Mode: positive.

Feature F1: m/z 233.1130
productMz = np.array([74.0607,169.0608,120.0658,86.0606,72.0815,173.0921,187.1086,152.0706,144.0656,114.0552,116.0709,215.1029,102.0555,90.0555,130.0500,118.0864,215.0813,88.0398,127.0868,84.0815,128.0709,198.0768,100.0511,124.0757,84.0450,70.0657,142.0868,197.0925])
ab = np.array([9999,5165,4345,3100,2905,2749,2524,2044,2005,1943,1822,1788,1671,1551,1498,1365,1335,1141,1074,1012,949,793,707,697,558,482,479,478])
ion = ["C3H8NO+","C7H9N2O3+ (loss of C2H8O2)","C4H10NO3+","C4H8NO+","C4H10N+","C7H13N2O3+ (loss of C2H4O2)","C8H15N2O3+ (loss of CH2O2)","C8H10NO2+ (loss of CH7NO3)","C6H10NO3+ (loss of C3H7NO2)","C5H8NO2+","C5H10NO2+","C9H15N2O4+ (loss of H2O)","C4H8NO2+","C3H8NO2+","C5H8NO3+","C5H12NO2+","","C3H6NO2+","C6H11N2O+","C5H10N+","C6H10NO2+","C9H12NO4+ (loss of H2O + NH3)","","C7H10NO+","C4H6NO+","C4H8N+","C7H12NO2+ (loss of C2H5NO3)","C9H13N2O3+ (loss of 2 H2O)"]
Interpretation: Likely formula C9H16N2O5 ([M+H]+, ion C9H17N2O5+). Likely class: Carboxylic acids and derivatives. Confidence 0.95. RT = 163 s

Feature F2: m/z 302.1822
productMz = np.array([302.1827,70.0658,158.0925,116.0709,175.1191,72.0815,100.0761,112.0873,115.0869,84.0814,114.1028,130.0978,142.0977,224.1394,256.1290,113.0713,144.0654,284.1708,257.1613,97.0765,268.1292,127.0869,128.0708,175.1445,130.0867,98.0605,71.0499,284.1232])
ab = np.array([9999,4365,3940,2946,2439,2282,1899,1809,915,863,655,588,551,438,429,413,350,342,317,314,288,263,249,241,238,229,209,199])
ion = ["C12H24N5O4+ precursor","C4H8N+","C6H12N3O2+","C5H10NO2+","C6H15N4O2+","C4H10N+","C5H10NO+","C5H10N3+","C5H11N2O+","C5H10N+","C5H12N3+","C5H12N3O+","C6H12N3O+","","","C5H9N2O+","C6H10NO3+","","C11H21N4O3+ (loss of CH3NO)","","","C6H11N2O+","","","","C5H8NO+","",""]
Interpretation: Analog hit: Valylarginine | CC(C)C(N)C(=O)NC(CCCN=C(N)N)C(=O)O | [M+H]+ | delta +27.9949 | +CO. Likely C12H23N5O4, observed as [M+H]+. Treat the relationship as a lead only. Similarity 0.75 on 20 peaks. RT = 163 s

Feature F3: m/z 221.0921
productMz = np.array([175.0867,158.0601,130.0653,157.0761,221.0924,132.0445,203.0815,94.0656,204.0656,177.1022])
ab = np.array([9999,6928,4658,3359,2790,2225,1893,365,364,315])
ion = ["C10H11N2O+ (loss of CH2O2)","C10H8NO+ (loss of CH5NO2)","C9H8N+ (loss of C2H5NO3)","C10H9N2+ (loss of CH2O2 + H2O)","C11H13N2O3+ precursor","C8H6NO+ (loss of C3H7NO2)","C11H11N2O2+ (loss of H2O)","","",""]
Interpretation: Likely formula C11H12N2O3 ([M+H]+, ion C11H13N2O3+). Likely class: Indoles and derivatives. Confidence 0.97. RT = 165 s.
Possible structures for C11H12N2O3 [M+H]+ (probability): 38% Oxindolylalanine, NC(CC1C(=O)Nc2ccccc21)C(=O)O; 4% O=C(O)C1CC2c3ccccc3NOC2N1; 4% 2-(3-amino-2-oxo-3,4-dihydro-1H-quinolin-4-yl)acetic acid, NC1C(=O)Nc2ccccc2C1CC(=O)O; 3% O=C(O)C1CC2(O)c3ccccc3NC2N1; 51% not listed

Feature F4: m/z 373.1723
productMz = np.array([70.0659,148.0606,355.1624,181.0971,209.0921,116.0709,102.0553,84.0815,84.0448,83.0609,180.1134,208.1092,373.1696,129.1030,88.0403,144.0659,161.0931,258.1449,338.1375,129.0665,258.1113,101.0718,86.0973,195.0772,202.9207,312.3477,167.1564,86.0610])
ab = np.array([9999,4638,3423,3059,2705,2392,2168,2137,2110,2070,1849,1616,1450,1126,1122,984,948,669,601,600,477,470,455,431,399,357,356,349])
ion = ["C4H8N+","C5H10NO4+","C15H23N4O6+ (loss of H2O)","C9H13N2O2+","C10H13N2O3+","C5H10NO2+","C4H8NO2+","C5H10N+","C4H6NO+","C4H7N2+","C9H14N3O+","C10H14N3O2+","C15H25N4O7+ precursor","C6H13N2O+","C3H6NO2+","C6H10NO3+","C6H13N2O3+","C11H20N3O4+","","C5H9N2O2+","","C4H9N2O+","C5H12N+","C9H11N2O3+","","","",""]
Interpretation: Likely formula C15H24N4O7 ([M+H]+, ion C15H25N4O7+). Confidence 0.95. RT = 165 s.
Possible structures for C15H24N4O7 [M+H]+ (probability): 37% Gln-Pro-Glu, NC(=O)CCC(N)C(=O)N1CCCC1C(=O)NC(CCC(=O)O)C(=O)O; 63% not listed

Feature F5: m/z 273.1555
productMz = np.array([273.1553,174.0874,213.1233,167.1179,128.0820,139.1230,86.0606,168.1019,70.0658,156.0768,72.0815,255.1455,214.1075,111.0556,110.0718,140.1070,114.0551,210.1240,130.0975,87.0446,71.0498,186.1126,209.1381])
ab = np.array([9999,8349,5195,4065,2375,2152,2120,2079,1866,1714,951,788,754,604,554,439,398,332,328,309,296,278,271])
ion = ["C11H21N4O4+ precursor","C6H12N3O3+ (loss of C5H9NO)","C10H17N2O3+ (loss of CH4N2O)","C9H15N2O+","C5H10N3O+","C8H15N2+","C4H8NO+","C9H14NO2+","C4H8N+","C6H10N3O2+","C4H10N+","C11H19N4O3+ (loss of H2O)","C10H16NO4+ (loss of CH5N3)","C5H7N2O+","C5H8N3+","C8H14NO+","C5H8NO2+","","","","","",""]
Interpretation: Likely formula C11H20N4O4 ([M+H]+, ion C11H21N4O4+). Likely class: Carboxylic acids and derivatives. Confidence 0.95. RT = 166 s

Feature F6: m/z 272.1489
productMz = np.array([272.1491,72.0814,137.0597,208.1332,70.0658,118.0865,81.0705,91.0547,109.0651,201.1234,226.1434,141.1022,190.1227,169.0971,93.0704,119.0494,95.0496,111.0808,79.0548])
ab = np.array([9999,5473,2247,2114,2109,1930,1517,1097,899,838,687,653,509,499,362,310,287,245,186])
ion = ["C13H22NO5+ precursor","C4H10N+","C8H9O2+","C12H18NO2+ (loss of CH2O2 + H2O)","C4H8N+","C5H12NO2+","C6H9+","C7H7+","C7H9O+","","C12H20NO3+ (loss of CH2O2)","","C12H16NO+ (loss of CH6O4)","","C7H9+","C8H7O+","C6H7O+","C7H11O+",""]
Interpretation: Likely formula C13H21NO5 ([M+H]+, ion C13H22NO5+). Likely class: Carboxylic acids and derivatives. Confidence 0.73. RT = 166 s

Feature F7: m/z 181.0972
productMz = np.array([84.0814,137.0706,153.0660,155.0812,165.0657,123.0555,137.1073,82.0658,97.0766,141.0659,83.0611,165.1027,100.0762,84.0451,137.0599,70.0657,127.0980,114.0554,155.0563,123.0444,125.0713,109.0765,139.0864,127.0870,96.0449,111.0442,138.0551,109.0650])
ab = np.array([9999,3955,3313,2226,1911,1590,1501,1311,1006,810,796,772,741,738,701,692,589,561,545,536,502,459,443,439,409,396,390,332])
ion = ["C5H10N+ (loss of C4H3NO2)","C7H9N2O+ (loss of C2H4O)","C7H9N2O2+ (loss of C2H4)","C7H11N2O2+ (loss of C2H2)","C8H9N2O2+ (loss of CH4)","C6H7N2O+ (loss of C3H6O)","C8H13N2+ (loss of CO2)","C5H8N+ (loss of C4H5NO2)","C5H9N2+ (loss of C4H4O2)","C6H9N2O2+ (loss of C3H4)","C4H7N2+ (loss of C5H6O2)","","C5H10NO+ (loss of C4H3NO)","C4H6NO+ (loss of C5H7NO)","C8H9O2+ (loss of CH4N2)","C4H8N+","","C5H8NO2+ (loss of C4H5N)","","C7H7O2+ (loss of C2H6N2)","C6H9N2O+ (loss of C3H4O)","C6H9N2+ (loss of C3H4O2)","C7H11N2O+ (loss of C2H2O)","C6H11N2O+ (loss of C3H2O)","C5H6NO+ (loss of C4H7NO)","","",""]
Interpretation: Ion formula C9H13N2O2+; adduct and structure open. Confidence 0.99. RT = 168 s

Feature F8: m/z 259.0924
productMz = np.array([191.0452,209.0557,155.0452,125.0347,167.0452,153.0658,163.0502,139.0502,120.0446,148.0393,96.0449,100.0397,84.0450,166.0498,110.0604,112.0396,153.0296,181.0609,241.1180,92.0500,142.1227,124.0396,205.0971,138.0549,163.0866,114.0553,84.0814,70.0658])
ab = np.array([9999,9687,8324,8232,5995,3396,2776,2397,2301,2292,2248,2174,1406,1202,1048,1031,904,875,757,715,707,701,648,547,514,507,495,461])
ion = ["C9H7N2O3+ (loss of CH8O3)","C9H9N2O4+ (loss of CH6O2)","C6H7N2O3+","C5H5N2O2+","C7H7N2O3+ (loss of C3H8O3)","C7H9N2O2+","C8H7N2O2+ (loss of C2H8O4)","C6H7N2O2+","C7H6NO+","C8H6NO2+","C5H6NO+","C4H6NO2+","C4H6NO+","C8H8NO3+ (loss of C2H7NO3)","C6H8NO+","C5H6NO2+","C6H5N2O3+","C8H9N2O3+ (loss of C2H6O3)","","C6H6N+","","C6H6NO2+","","C7H8NO2+","C9H11N2O+ (loss of CH4O5)","C5H8NO2+","C5H10N+","C4H8N+"]
Interpretation: Likely formula C10H14N2O6 ([M+H]+, ion C10H15N2O6+). Confidence 1.00. RT = 168 s

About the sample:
Sample origin: Streptomyces cattleya
Acquired on: Q Exactive
This injection: genotype: wild type; extract: PBS; medium: R5A
Study: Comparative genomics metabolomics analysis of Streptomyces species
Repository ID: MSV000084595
